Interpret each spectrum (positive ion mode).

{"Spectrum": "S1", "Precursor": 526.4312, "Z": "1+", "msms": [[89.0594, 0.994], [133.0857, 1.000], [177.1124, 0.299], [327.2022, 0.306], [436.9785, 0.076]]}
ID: Likely formula C27H56O8 ([M+NH4]+, ion C27H60NO8+). Likely class: Organooxygen compounds. Estimated probability 0.98. Elutes at 1316 s. CE 30.
Possible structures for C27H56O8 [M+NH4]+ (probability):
CCCCCCCCCCCCCOCCOCCOCCOCCOCCOCCOCCO (0.19)
CCCCCCCCCCCC(C)OCCOCCOCCOCCOCCOCCOCCO (in silico) (0.10)
none of these (0.71)

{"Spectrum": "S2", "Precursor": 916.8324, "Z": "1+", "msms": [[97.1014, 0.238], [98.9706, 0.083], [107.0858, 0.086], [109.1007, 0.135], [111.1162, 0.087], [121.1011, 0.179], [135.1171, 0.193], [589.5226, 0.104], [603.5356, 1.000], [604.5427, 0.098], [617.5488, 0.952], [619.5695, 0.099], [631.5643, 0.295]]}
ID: [M+NH4]+ of TG 55:3, C58H106O6 (rule-based lipid annotation). Elutes at 1316 s. CE 30.
Annotated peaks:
97.1014: C7H13+
107.0858: C8H11+
109.1007: C8H13+
111.1162: C8H15+
121.1011: C9H13+
135.1171: C10H15+
617.5488: C40H73O4+
631.5643: C41H75O4+

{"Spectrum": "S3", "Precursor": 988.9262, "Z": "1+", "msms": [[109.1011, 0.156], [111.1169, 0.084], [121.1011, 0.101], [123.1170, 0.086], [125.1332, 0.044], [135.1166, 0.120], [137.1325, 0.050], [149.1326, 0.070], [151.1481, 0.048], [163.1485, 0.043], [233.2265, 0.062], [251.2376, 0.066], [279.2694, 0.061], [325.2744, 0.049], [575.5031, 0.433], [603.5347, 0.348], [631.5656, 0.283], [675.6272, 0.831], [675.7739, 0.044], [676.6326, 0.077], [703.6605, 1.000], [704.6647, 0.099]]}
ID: Level 3: TG 60:2 | C63H118O6 | [M+NH4]+. Elutes at 1318 s. CE 30.
Annotated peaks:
109.1011: C8H13+
111.1169: C8H15+
121.1011: C9H13+
123.1170: C9H15+
135.1166: C10H15+
137.1325: C10H17+
149.1326: C11H17+
151.1481: C11H19+
163.1485: C12H19+
233.2265: C17H29+
575.5031: C37H67O4+
603.5347: C39H71O4+
631.5656: C41H75O4+
675.6272: C44H83O4+
675.7739: C48H99+

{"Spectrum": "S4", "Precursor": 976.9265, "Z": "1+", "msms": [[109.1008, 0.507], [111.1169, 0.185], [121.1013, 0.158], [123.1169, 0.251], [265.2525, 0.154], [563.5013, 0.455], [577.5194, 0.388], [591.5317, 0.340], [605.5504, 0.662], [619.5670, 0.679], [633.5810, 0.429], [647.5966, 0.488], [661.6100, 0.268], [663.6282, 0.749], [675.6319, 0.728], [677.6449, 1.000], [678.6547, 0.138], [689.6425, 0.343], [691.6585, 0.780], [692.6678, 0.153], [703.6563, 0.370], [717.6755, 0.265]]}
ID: Lipid: TG 59:1 (C62H118O6, [M+NH4]+). Elutes at 1318 s. CE 30.
Annotated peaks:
109.1008: C8H13+
111.1169: C8H15+
121.1013: C9H13+
123.1169: C9H15+
265.2525: C18H33O+
563.5013: C36H67O4+
577.5194: C37H69O4+
591.5317: C38H71O4+
605.5504: C39H73O4+
633.5810: C41H77O4+
647.5966: C42H79O4+
661.6100: C43H81O4+
663.6282: C43H83O4+
689.6425: C45H85O4+
691.6585: C45H87O4+
703.6563: C46H87O4+
717.6755: C47H89O4+

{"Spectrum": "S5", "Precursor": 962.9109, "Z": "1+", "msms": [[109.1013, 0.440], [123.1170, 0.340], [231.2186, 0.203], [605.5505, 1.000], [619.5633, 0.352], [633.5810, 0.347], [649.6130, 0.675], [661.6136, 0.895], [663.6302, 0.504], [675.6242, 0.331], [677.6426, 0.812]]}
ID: Ion formula C61H120NO6+; adduct and structure open. Likely class: Glycerolipids. Estimated probability 0.97. Elutes at 1318 s. CE 30.
Annotated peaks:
109.1013: C8H13+
123.1170: C9H15+
605.5505: C39H73O4+
619.5633: C40H75O4+
633.5810: C41H77O4+
649.6130: C42H81O4+
677.6426: C44H85O4+

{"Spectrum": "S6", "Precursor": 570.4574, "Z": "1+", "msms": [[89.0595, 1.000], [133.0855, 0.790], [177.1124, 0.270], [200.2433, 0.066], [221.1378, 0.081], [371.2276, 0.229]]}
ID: Likely formula C29H60O9 ([M+NH4]+, ion C29H64NO9+). Likely class: Organooxygen compounds. Estimated probability 0.96. Elutes at 1318 s. CE 30.
Annotated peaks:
89.0595: C4H9O2+
133.0855: C6H13O3+
177.1124: C8H17O4+
221.1378: C10H21O5+
371.2276: C16H35O9+
Possible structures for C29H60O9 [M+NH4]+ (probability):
CCCCCCCCCCCC(C)OCCOCCOCCOCCOCCOCCOCCOCCO (0.26)
CCCCCCCCCCCCCOCCOCCOCCOCCOCCOCCOCCOCCO (0.14)
CCCCCCCCCCC(CC)OCCOCCOCCOCCOCCOCCOCCOCCO (in silico) (0.04)
CCCCCCC(CCCCCC)OCCOCCOCCOCCOCCOCCOCCOCCO (in silico) (0.03)
none of these (0.53)

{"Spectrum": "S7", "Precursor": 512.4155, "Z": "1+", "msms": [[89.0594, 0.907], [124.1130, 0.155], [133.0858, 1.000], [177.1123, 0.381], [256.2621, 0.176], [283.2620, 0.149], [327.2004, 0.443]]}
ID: Likely formula C26H54O8 ([M+NH4]+, ion C26H58NO8+). Likely class: Organooxygen compounds. Estimated probability 0.95. Elutes at 1318 s. CE 30.
Annotated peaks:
89.0594: C4H9O2+
133.0858: C6H13O3+
177.1123: C8H17O4+
256.2621: C16H34NO+
327.2004: C14H31O8+
Possible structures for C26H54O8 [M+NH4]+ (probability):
Dodecylheptaglycol, CCCCCCCCCCCCOCCOCCOCCOCCOCCOCCOCCO (0.30)
CCCCCCCCCCC(C)OCCOCCOCCOCCOCCOCCOCCO (in silico) (0.05)
none of these (0.65)

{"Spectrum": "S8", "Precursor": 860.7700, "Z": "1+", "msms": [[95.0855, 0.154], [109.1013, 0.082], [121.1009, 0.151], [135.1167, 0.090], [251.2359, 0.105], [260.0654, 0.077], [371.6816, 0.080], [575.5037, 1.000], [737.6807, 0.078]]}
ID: [M+NH4]+ of TG 51:3, C54H98O6 (rule-based lipid annotation). Elutes at 1318 s. CE 30.
Annotated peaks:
95.0855: C7H11+
109.1013: C8H13+
121.1009: C9H13+
135.1167: C10H15+
251.2359: C17H31O+
575.5037: C37H67O4+

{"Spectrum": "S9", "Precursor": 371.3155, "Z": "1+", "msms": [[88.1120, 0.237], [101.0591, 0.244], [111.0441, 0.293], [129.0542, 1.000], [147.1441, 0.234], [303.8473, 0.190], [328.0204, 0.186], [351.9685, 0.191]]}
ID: Ion formula C22H43O4+; adduct and structure open. Estimated probability 0.96. Elutes at 1319 s. CE 30.
Annotated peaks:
101.0591: C5H9O2+
111.0441: C6H7O2+
129.0542: C6H9O3+

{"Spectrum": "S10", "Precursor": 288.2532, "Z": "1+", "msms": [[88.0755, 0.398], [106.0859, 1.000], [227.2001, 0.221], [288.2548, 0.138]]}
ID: Lauryl diethanolamide, CCCCCCCCCCCC(=O)N(CCO)CCO or a close isomer (C16H33NO3, [M+H]+). Estimated probability 0.99. Elutes at 1321 s. CE 30.
Annotated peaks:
88.0755: C4H10NO+
106.0859: C4H12NO2+
227.2001: C14H27O2+
288.2548: precursor
Possible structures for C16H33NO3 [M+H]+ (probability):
Lauryl diethanolamide, CCCCCCCCCCCC(=O)N(CCO)CCO (0.16)
none of these (0.84)

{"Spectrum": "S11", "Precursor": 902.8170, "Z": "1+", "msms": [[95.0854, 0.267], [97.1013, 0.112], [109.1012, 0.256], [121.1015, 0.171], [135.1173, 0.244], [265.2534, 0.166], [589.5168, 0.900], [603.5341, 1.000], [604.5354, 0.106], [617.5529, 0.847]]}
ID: [M+NH4]+ of TG 54:3, C57H104O6 (rule-based lipid annotation). Elutes at 1321 s. CE 30.
Annotated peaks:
95.0854: C7H11+
97.1013: C7H13+
109.1012: C8H13+
121.1015: C9H13+
135.1173: C10H15+
589.5168: C38H69O4+
603.5341: C39H71O4+

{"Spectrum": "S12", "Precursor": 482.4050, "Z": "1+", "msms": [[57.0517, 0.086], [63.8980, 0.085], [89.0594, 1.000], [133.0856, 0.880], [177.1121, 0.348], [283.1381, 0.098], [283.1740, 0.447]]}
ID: Likely formula C25H52O7 ([M+NH4]+, ion C25H56NO7+). Estimated probability 0.93. Elutes at 1321 s. CE 30.
Annotated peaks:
283.1740: C12H27O7+
Possible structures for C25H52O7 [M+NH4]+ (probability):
CCCCCCCCCCCCCOCCOCCOCCOCCOCCOCCO (0.28)
CCCCCCCCCCCC(C)OCCOCCOCCOCCOCCOCCO (in silico) (0.06)
none of these (0.66)

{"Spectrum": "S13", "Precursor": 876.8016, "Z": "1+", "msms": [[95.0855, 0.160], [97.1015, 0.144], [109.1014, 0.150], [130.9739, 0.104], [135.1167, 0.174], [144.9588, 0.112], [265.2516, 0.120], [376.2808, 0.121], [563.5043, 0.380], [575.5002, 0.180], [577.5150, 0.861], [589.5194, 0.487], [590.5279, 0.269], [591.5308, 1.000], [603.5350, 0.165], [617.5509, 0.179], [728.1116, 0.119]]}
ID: triacylglycerol; TG 52:2; C55H102O6; [M+NH4]+. Elutes at 1321 s. CE 30.
Annotated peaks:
95.0855: C7H11+
97.1015: C7H13+
109.1014: C8H13+
135.1167: C10H15+
265.2516: C18H33O+
589.5194: C38H69O4+
603.5350: C39H71O4+

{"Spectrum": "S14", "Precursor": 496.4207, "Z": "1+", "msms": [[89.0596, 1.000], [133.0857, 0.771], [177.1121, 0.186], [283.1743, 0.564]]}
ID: Likely formula C26H54O7 ([M+NH4]+, ion C26H58NO7+). Likely class: Organooxygen compounds. Estimated probability 0.92. Elutes at 1321 s. CE 30.
Annotated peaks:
283.1743: C12H27O7+
Possible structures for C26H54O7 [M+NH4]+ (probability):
3,6,9,12,15,18-Hexaoxadotriacontan-1-ol, CCCCCCCCCCCCCCOCCOCCOCCOCCOCCOCCO (0.30)
CCCCCCCCCCCCC(C)OCCOCCOCCOCCOCCOCCO (in silico) (0.07)
none of these (0.63)

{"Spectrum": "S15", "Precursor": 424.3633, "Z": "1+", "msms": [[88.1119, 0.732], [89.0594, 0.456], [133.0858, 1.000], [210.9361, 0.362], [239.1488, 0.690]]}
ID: Ion formula C22H50NO6+; adduct and structure open. Estimated probability 0.93. Elutes at 1321 s. CE 30.
Annotated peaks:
239.1488: C10H23O6+

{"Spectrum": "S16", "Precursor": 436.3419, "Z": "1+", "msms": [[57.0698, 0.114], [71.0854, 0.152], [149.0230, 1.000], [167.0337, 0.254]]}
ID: Likely formula C26H42O4 ([M+NH4]+, ion C26H46NO4+). Likely class: Benzene and substituted derivatives. Estimated probability 0.96. Elutes at 1322 s. CE 30.
Annotated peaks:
57.0698: C4H9+
71.0854: C5H11+
149.0230: C8H5O3+
167.0337: C8H7O4+

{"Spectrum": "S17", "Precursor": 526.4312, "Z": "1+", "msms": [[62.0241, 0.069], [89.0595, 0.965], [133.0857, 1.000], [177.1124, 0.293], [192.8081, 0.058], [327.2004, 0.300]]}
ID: Likely formula C27H56O8 ([M+NH4]+, ion C27H60NO8+). Likely class: Organooxygen compounds. Estimated probability 0.98. Elutes at 1322 s. CE 30.
Annotated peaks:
327.2004: C14H31O8+
Possible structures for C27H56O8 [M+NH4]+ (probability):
CCCCCCCCCCCCCOCCOCCOCCOCCOCCOCCOCCO (0.19)
CCCCCCCCCCCC(C)OCCOCCOCCOCCOCCOCCOCCO (in silico) (0.10)
none of these (0.71)

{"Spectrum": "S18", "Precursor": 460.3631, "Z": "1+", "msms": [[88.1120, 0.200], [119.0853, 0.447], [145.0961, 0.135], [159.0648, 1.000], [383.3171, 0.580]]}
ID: Ion formula C25H50NO6+; adduct and structure open. Estimated probability 0.96. Elutes at 1322 s. CE 30.
Annotated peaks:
119.0853: C9H11+
159.0648: C7H11O4+

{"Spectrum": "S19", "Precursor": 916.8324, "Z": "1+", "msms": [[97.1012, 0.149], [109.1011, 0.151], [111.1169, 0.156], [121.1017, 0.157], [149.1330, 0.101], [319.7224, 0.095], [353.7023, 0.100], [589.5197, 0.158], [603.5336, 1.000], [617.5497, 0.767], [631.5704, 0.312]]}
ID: Lipid: TG 55:3 (C58H106O6, [M+NH4]+). Elutes at 1324 s. CE 30.
Annotated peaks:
97.1012: C7H13+
109.1011: C8H13+
111.1169: C8H15+
121.1017: C9H13+
149.1330: C11H17+
603.5336: C39H71O4+
617.5497: C40H73O4+

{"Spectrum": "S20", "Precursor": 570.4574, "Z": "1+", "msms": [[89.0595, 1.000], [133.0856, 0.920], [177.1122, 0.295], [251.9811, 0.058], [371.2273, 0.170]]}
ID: Likely formula C29H60O9 ([M+NH4]+, ion C29H64NO9+). Likely class: Organooxygen compounds. Estimated probability 0.96. Elutes at 1324 s. CE 30.
Annotated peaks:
89.0595: C4H9O2+
133.0856: C6H13O3+
177.1122: C8H17O4+
371.2273: C16H35O9+
Possible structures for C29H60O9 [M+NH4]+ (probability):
CCCCCCCCCCCC(C)OCCOCCOCCOCCOCCOCCOCCOCCO (0.26)
CCCCCCCCCCCCCOCCOCCOCCOCCOCCOCCOCCOCCO (0.14)
CCCCCCCCCCC(CC)OCCOCCOCCOCCOCCOCCOCCOCCO (in silico) (0.04)
CCCCCCC(CCCCCC)OCCOCCOCCOCCOCCOCCOCCOCCO (in silico) (0.03)
none of these (0.53)

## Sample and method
Organism: Caenorhabditis elegans
MS platform: Thermo Orbitrap ID-X Tribrid
Material: whole worms (day 1 adults)
Medium: NGM plates with OP50, 51 mM NaCl
Genotype: wild type
Time: day 1 adult
Method: positive mode lipidomics, C18
This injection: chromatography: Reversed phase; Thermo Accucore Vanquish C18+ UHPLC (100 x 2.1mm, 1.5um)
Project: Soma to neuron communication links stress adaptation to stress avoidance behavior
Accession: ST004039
